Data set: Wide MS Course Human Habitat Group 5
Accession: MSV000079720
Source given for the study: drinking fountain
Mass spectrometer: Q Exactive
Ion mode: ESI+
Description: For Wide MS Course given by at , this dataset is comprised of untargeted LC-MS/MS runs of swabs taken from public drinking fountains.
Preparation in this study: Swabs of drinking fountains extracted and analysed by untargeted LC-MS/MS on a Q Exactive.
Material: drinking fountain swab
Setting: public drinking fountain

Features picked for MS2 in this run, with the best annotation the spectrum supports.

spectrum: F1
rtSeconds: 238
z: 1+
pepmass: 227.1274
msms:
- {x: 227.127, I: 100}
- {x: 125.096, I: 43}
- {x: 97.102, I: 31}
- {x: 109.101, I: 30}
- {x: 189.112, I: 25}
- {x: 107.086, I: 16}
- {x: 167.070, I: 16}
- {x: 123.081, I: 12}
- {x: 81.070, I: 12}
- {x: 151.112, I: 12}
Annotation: Ion formula C12H19O4+; adduct and structure open. May be an in-source fragment. Estimated probability 0.99.
Annotated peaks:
- 227.127 C12H19O4+ (precursor)
- 189.112 C9H17O4+ (loss of C3H2)
- 167.070 C9H11O3+ (loss of C3H8O)
- 151.112 C10H15O+ (loss of C2H4O3)
- 109.101 C8H13+
- 107.086 C8H11+
- 97.102 C7H13+
- 81.070 C6H9+

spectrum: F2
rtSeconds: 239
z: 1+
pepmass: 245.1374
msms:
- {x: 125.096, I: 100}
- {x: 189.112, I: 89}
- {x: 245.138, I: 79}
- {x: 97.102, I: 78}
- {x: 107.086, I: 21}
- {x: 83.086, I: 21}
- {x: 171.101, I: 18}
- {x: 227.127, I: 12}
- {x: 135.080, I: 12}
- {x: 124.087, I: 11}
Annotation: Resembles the [M+H]+ spectrum of Diethyl 2-methyl-3-oxosuccinate (CCOC(=O)C(=O)C(C)C(=O)OCC, m/z 203.0914); the precursor differs by +C3H6. Likely C12H20O5, observed as [M+H]+. The scaffold is a hypothesis.
Annotated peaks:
- 245.138 C12H21O5+ (precursor)
- 189.112 C9H17O4+ (loss of C3H4O)
- 171.101 C9H15O3+ (loss of C3H6O2)
- 107.086 C8H11+
- 97.102 C7H13+
- 83.086 C6H11+

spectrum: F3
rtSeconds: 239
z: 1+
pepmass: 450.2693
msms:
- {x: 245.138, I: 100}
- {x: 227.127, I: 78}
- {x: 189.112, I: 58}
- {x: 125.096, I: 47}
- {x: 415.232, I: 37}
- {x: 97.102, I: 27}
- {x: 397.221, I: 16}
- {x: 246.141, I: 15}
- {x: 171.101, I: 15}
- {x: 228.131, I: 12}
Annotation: Ion formula probably C21H40NO9+.
Annotated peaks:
- 415.232 C21H35O8+ (loss of H2O + NH3)
- 397.221 C21H33O7+ (loss of 2 H2O + NH3)
- 245.138 C12H21O5+
- 227.127 C12H19O4+
- 189.112 C9H17O4+
- 171.101 C9H15O3+
- 97.102 C7H13+

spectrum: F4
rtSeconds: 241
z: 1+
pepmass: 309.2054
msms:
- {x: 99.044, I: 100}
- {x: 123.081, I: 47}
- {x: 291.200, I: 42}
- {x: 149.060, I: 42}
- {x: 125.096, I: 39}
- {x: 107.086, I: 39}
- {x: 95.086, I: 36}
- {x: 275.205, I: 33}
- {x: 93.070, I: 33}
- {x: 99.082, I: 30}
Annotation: Ion formula C18H29O4+; adduct and structure open. Estimated probability 1.00.
Annotated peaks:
- 149.060 C9H9O2+
- 107.086 C8H11+
- 99.044 C5H7O2+
- 95.086 C7H11+
- 93.070 C7H9+

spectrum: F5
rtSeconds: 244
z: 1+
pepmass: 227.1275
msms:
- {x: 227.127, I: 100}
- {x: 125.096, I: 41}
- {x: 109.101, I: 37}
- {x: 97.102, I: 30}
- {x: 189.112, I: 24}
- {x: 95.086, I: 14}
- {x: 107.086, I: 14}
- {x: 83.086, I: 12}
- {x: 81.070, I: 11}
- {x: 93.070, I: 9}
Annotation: Ion formula C12H19O4+; adduct and structure open. May be an in-source fragment. Estimated probability 0.99.
Annotated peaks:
- 227.127 C12H19O4+ (precursor)
- 189.112 C9H17O4+ (loss of C3H2)
- 109.101 C8H13+
- 107.086 C8H11+
- 97.102 C7H13+
- 95.086 C7H11+
- 93.070 C7H9+
- 83.086 C6H11+
- 81.070 C6H9+

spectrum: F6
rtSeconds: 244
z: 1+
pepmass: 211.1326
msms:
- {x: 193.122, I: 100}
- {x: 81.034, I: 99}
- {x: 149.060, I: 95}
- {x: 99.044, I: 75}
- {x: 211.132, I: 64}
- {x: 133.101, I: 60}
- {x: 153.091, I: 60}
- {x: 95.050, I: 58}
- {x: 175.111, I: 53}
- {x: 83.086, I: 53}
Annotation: Ion C12H19O3+, likely [M+H]+ of C12H18O3; structure open. Estimated probability 0.94.
Annotated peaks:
- 211.132 C12H19O3+ (precursor)
- 193.122 C12H17O2+ (loss of H2O)
- 175.111 C12H15O+ (loss of 2 H2O)
- 153.091 C9H13O2+ (loss of C3H6O)
- 149.060 C9H9O2+ (loss of C3H10O)
- 133.101 C10H13+ (loss of C2H6O3)
- 99.044 C5H7O2+
- 95.050 C6H7O+
- 83.086 C6H11+
- 81.034 C5H5O+

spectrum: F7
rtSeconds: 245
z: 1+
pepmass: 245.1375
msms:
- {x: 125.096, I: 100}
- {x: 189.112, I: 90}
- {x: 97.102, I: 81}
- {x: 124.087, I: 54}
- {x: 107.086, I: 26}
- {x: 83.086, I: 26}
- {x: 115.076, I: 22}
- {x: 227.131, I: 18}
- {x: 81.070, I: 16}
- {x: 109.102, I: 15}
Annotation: Unassigned.

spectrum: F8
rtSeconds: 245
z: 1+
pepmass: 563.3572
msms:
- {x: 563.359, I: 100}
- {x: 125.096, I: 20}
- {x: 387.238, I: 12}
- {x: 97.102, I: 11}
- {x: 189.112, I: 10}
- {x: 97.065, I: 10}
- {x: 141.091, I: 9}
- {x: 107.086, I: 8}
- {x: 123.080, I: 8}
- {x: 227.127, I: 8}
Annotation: Precursor ion composition C32H51O8+; no structure assigned.
Annotated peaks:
- 563.359 C32H51O8+ (precursor)
- 387.238 C20H35O7+
- 227.127 C12H19O4+
- 189.112 C9H17O4+
- 141.091 C8H13O2+
- 107.086 C8H11+
- 97.102 C7H13+
- 97.065 C6H9O+
